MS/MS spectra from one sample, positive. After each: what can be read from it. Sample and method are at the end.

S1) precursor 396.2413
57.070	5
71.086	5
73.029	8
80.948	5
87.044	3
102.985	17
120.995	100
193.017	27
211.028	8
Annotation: C18H38NO6S+; most likely C18H34O6S as [M+NH4]+. No structure assigned. Class: Carboxylic acids and derivatives. Confidence 0.96. RT 289 s.
Candidates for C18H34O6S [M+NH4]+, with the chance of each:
CCCCCCCCCCCCOC(=O)CCS(=O)(=O)CCC(=O)O (in silico) (17%)
none of these (83%)
Annotated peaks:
57.070 C4H9+
71.086 C5H11+
73.029 C3H5O2+
102.985 C3H3O2S+
120.995 C3H5O3S+
193.017 C6H9O5S+
211.028 C6H11O6S+

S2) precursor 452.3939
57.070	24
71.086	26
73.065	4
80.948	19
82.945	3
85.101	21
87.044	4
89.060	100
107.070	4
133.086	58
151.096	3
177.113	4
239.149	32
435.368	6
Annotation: C24H54NO6+; most likely C24H50O6 as [M+NH4]+. No structure assigned. Class: Organooxygen compounds. Confidence 0.93. RT 327 s.
Candidates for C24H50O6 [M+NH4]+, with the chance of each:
CCCCCCCCCCCCCCOCCOCCOCCOCCOCCO (30%)
CCCCCCCCCCCCC(C)OCCOCCOCCOCCOCCO (in silico) (6%)
CCCCCCCCCCCC(CC)OCCOCCOCCOCCOCCO (in silico) (3%)
none of these (61%)
Annotated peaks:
57.070 C4H9+
71.086 C5H11+
85.101 C6H13+
239.149 C10H23O6+
435.368 C24H51O6+

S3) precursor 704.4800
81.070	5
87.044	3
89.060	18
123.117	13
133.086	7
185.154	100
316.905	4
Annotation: C33H70NO14+; most likely C33H66O14 as [M+NH4]+. No structure assigned. Class: Fatty Acyls. Confidence 0.98. RT 229 s.
Candidates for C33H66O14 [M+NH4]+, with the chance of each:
CCCCCCCCC(=O)OCCOCCOCCOCCOCCOCCOCCOCCOCCOCCOCCOCCO (48%)
CC(C)CCCCCC(=O)OCCOCCOCCOCCOCCOCCOCCOCCOCCOCCOCCOCCO (in silico) (5%)
none of these (47%)
Annotated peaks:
81.070 C6H9+
89.060 C4H9O2+
123.117 C9H15+
185.154 C11H21O2+

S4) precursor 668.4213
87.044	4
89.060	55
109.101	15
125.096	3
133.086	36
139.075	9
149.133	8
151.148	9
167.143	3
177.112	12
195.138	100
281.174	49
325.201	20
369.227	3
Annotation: C32H62NO13+; most likely C32H58O13 as [M+NH4]+. No structure assigned. Confidence 0.96. RT 213 s.
Annotated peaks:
89.060 C4H9O2+
109.101 C8H13+
139.075 C8H11O2+
149.133 C11H17+
151.148 C11H19+
177.112 C8H17O4+
195.138 C12H19O2+
281.174 C16H25O4+
325.201 C18H29O5+

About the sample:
Source given for the study: environmental samples
Instrument: Q Exactive
Preparation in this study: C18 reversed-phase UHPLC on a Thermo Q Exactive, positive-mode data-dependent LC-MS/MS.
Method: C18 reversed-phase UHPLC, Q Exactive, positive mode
Study: EMP 500 Metabolomics
Tags: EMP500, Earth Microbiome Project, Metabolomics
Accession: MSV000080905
